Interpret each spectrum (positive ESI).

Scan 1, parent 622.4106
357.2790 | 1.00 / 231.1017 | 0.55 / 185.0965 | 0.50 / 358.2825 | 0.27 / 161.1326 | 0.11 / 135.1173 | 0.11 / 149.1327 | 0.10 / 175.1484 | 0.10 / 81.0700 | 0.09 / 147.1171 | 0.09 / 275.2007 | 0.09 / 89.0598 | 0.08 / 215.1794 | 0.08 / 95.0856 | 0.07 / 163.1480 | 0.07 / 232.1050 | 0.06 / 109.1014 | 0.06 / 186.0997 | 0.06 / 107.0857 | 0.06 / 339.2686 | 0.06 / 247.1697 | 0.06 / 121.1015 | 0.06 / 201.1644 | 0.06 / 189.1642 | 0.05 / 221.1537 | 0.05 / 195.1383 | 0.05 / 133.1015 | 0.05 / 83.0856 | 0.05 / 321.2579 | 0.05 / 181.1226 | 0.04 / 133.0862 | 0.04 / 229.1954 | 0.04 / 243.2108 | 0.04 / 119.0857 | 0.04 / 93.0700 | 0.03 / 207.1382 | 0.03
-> C38H56NO6+; most likely C38H52O6 as [M+NH4]+. No structure assigned. Likely class: Steroids and steroid derivatives. Retention time: 6.9 min.
Annotated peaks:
- m/z 81.0700 C6H9+
- m/z 83.0856 C6H11+
- m/z 95.0856 C7H11+
- m/z 107.0857 C8H11+
- m/z 109.1014 C8H13+
- m/z 121.1015 C9H13+
- m/z 133.1015 C10H13+
- m/z 135.1173 C10H15+
- m/z 147.1171 C11H15+
- m/z 149.1327 C11H17+
- m/z 161.1326 C12H17+
- m/z 163.1480 C12H19+
- m/z 175.1484 C13H19+
- m/z 181.1226 C11H17O2+
- m/z 185.0965 C13H13O+
- m/z 189.1642 C14H21+
- m/z 195.1383 C12H19O2+
- m/z 201.1644 C15H21+
- m/z 215.1794 C16H23+
- m/z 221.1537 C14H21O2+
- m/z 229.1954 C17H25+
- m/z 231.1017 C14H15O3+
- m/z 247.1697 C16H23O2+
- m/z 275.2007 C18H27O2+
- m/z 321.2579 C24H33+
- m/z 339.2686 C24H35O+
- m/z 357.2790 C24H37O2+
Chance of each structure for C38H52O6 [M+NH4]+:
- 0.09 COc1ccc2cc(C(C)C(=O)OC3CCC4(C)C(C3)CC(O)C3C4CCC4(C)C(C(C)CCC(=O)O)CCC34)ccc2c1 (in silico)
- 0.03 COc1ccc2cc(C(C)C(=O)OC3CCC4(C)C(CCC5C4CC(O)C4(C)C(C(C)CCC(=O)O)CCC54)C3)ccc2c1 (in silico)
- 0.88 none of these

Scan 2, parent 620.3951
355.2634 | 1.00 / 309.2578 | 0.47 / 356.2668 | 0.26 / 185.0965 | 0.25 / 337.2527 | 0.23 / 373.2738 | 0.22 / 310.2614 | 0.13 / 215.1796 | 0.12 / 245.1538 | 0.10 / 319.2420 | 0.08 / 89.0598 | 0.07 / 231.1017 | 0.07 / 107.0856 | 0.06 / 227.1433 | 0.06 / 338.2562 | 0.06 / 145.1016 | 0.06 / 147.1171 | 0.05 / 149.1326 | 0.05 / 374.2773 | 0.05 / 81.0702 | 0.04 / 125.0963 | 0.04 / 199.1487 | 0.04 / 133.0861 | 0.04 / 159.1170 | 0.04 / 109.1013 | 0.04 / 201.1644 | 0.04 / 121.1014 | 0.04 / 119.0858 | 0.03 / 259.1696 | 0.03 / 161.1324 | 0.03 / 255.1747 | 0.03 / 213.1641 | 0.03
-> C38H54NO6+; most likely C38H50O6 as [M+NH4]+. No structure assigned. Likely class: Steroids and steroid derivatives. Retention time: 6.7 min.
Annotated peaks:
- m/z 81.0702 C6H9+
- m/z 107.0856 C8H11+
- m/z 125.0963 C8H13O+
- m/z 145.1016 C11H13+
- m/z 147.1171 C11H15+
- m/z 149.1326 C11H17+
- m/z 185.0965 C13H13O+
- m/z 199.1487 C15H19+
- m/z 215.1796 C16H23+
- m/z 227.1433 C16H19O+
- m/z 231.1017 C14H15O3+
- m/z 245.1538 C16H21O2+
- m/z 309.2578 C23H33+
- m/z 319.2420 C24H31+
- m/z 337.2527 C24H33O+
- m/z 355.2634 C24H35O2+
- m/z 373.2738 C24H37O3+
Chance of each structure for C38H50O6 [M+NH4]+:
- 0.21 COc1ccc2cc(C(C)C(=O)OC3CCC4(C)C(CCC5C4CC(=O)C4(C)C(C(C)CCC(=O)O)CCC54)C3)ccc2c1 (in silico)
- 0.79 none of these

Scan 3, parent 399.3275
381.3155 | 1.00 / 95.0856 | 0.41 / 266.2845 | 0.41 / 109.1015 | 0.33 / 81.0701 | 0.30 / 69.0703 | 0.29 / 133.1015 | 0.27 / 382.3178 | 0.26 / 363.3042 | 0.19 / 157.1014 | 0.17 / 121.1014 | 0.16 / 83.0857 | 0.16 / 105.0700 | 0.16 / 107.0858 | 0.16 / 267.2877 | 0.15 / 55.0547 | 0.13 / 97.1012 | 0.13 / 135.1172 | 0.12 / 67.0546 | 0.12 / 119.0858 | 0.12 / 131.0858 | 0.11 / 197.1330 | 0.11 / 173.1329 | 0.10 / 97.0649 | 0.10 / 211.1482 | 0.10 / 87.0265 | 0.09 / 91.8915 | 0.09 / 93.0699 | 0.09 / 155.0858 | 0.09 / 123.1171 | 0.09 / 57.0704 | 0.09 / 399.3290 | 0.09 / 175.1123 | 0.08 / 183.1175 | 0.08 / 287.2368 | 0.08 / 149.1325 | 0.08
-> Composition C27H43O2+; not identified further. Likely class: Steroids and steroid derivatives. Retention time: 6.7 min.
Annotated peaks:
- m/z 55.0547 C4H7+
- m/z 57.0704 C4H9+
- m/z 67.0546 C5H7+
- m/z 69.0703 C5H9+
- m/z 81.0701 C6H9+
- m/z 83.0857 C6H11+
- m/z 93.0699 C7H9+
- m/z 95.0856 C7H11+
- m/z 97.0649 C6H9O+
- m/z 97.1012 C7H13+
- m/z 105.0700 C8H9+
- m/z 107.0858 C8H11+
- m/z 109.1015 C8H13+
- m/z 119.0858 C9H11+
- m/z 121.1014 C9H13+
- m/z 123.1171 C9H15+
- m/z 131.0858 C10H11+
- m/z 133.1015 C10H13+
- m/z 135.1172 C10H15+
- m/z 149.1325 C11H17+
- m/z 155.0858 C12H11+
- m/z 157.1014 C12H13+
- m/z 173.1329 C13H17+
- m/z 175.1123 C12H15O+
- m/z 183.1175 C14H15+
- m/z 197.1330 C15H17+
- m/z 211.1482 C16H19+
- m/z 287.2368 C20H31O+
- m/z 363.3042 C27H39+ (2 H2O lost)
- m/z 381.3155 C27H41O+ (H2O lost)
- m/z 399.3290 precursor

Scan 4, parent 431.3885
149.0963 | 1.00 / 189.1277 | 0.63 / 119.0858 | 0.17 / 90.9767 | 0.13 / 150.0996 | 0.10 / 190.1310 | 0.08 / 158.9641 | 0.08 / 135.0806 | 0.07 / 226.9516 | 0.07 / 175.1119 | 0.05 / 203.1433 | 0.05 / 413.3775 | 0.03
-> Composition C29H51O2+; not identified further. Retention time: 6.6 min.
Annotated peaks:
- m/z 119.0858 C9H11+
- m/z 135.0806 C9H11O+
- m/z 149.0963 C10H13O+
- m/z 175.1119 C12H15O+
- m/z 189.1277 C13H17O+
- m/z 203.1433 C14H19O+

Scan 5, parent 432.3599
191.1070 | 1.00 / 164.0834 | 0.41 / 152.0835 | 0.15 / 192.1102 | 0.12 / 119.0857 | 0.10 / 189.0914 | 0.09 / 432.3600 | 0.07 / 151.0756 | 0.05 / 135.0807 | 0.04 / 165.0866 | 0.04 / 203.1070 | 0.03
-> Unknown. Retention time: 7.6 min.

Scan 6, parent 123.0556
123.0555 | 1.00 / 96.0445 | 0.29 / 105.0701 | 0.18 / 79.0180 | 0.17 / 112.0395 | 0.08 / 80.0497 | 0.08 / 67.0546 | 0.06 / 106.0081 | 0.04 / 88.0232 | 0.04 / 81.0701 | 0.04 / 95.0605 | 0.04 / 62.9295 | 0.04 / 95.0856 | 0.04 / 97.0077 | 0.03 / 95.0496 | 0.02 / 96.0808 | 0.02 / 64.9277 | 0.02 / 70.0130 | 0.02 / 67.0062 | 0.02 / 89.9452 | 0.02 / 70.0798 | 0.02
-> C6H7N2O+; most likely C6H6N2O as [M+H]+. No structure assigned. Retention time: 9.5 min.
Annotated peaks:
- m/z 67.0546 C5H7+ (CN2O lost)
- m/z 79.0180 C5H3O+ (CH4N2 lost)
- m/z 80.0497 C5H6N+ (HNCO lost)
- m/z 95.0605 C5H7N2+ (CO lost)
- m/z 96.0445 C5H6NO+ (HCN lost)
- m/z 123.0555 precursor
Chance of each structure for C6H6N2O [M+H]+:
- 0.32 Nicotinamide, NC(=O)c1cccnc1
- 0.04 Isonicotinamide, NC(=O)c1ccncc1
- 0.03 3-amino-4-iminocyclohexa-2,5-dien-1-one, N=C1C=CC(=O)C=C1N
- 0.61 none of these

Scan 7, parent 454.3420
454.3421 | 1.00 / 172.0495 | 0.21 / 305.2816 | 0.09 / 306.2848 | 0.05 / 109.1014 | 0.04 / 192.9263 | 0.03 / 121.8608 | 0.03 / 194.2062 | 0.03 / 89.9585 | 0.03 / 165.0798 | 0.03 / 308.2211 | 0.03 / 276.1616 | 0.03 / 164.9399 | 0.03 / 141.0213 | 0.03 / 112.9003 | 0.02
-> Unassigned. Retention time: 7.1 min.

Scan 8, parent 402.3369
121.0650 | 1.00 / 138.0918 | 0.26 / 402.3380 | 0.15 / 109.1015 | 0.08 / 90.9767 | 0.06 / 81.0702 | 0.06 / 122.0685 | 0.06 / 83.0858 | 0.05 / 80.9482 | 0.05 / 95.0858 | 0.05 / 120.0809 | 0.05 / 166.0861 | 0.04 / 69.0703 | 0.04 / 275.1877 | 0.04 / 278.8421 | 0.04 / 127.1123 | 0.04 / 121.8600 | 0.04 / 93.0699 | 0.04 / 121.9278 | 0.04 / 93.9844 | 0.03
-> C26H44NO2+; most likely C26H43NO2 as [M+H]+. No structure assigned. Likely class: Phenols. Retention time: 6.9 min.
Annotated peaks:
- m/z 69.0703 C5H9+
- m/z 81.0702 C6H9+
- m/z 83.0858 C6H11+
- m/z 95.0858 C7H11+
- m/z 109.1015 C8H13+
- m/z 120.0809 C8H10N+
- m/z 121.0650 C8H9O+
- m/z 127.1123 C8H15O+
- m/z 138.0918 C8H12NO+
- m/z 166.0861 C9H12NO2+
- m/z 402.3380 precursor

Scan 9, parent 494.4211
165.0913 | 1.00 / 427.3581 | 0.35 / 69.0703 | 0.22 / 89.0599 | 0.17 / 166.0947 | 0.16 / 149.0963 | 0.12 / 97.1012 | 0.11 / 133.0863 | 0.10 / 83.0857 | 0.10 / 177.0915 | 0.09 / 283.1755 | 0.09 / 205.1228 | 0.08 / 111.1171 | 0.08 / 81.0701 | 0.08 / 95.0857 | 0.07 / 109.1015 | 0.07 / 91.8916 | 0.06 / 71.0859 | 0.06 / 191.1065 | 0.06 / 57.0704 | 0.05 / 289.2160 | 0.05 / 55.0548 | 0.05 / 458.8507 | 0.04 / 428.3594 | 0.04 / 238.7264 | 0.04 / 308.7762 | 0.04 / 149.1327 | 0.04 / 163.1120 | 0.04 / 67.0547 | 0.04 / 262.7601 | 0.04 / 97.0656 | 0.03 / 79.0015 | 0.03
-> C30H56NO4+; most likely C30H52O4 as [M+NH4]+. No structure assigned. Retention time: 6.8 min.
Annotated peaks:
- m/z 55.0548 C4H7+
- m/z 57.0704 C4H9+
- m/z 69.0703 C5H9+
- m/z 71.0859 C5H11+
- m/z 81.0701 C6H9+
- m/z 83.0857 C6H11+
- m/z 95.0857 C7H11+
- m/z 97.1012 C7H13+
- m/z 109.1015 C8H13+
- m/z 111.1171 C8H15+
- m/z 149.0963 C10H13O+
- m/z 165.0913 C10H13O2+
- m/z 177.0915 C11H13O2+
- m/z 191.1065 C12H15O2+
- m/z 205.1228 C13H17O2+
- m/z 427.3581 C29H47O2+ (CH9NO2 lost)

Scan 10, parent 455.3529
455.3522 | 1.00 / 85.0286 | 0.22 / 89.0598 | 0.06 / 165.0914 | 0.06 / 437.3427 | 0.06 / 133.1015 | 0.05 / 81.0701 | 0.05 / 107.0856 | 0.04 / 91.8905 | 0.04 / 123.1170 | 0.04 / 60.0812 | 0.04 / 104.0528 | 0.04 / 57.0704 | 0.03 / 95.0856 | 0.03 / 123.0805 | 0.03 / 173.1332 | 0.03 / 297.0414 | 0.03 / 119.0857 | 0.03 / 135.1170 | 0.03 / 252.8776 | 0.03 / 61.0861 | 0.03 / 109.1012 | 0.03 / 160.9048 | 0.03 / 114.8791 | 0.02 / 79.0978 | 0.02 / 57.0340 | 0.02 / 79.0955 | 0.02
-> Composition C30H47O3+; not identified further. Retention time: 6.7 min.
Annotated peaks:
- m/z 57.0340 C3H5O+
- m/z 57.0704 C4H9+
- m/z 81.0701 C6H9+
- m/z 85.0286 C4H5O2+
- m/z 95.0856 C7H11+
- m/z 107.0856 C8H11+
- m/z 109.1012 C8H13+
- m/z 119.0857 C9H11+
- m/z 123.0805 C8H11O+
- m/z 123.1170 C9H15+
- m/z 133.1015 C10H13+
- m/z 135.1170 C10H15+
- m/z 165.0914 C10H13O2+
- m/z 173.1332 C13H17+
- m/z 437.3427 C30H45O2+ (H2O lost)
- m/z 455.3522 precursor

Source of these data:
Sample origin: Homo sapiens
Instrument: Q Exactive
Study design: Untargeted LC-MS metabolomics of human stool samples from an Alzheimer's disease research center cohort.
Material: stool
Project: U19 Stanford ADRC Samples
Repository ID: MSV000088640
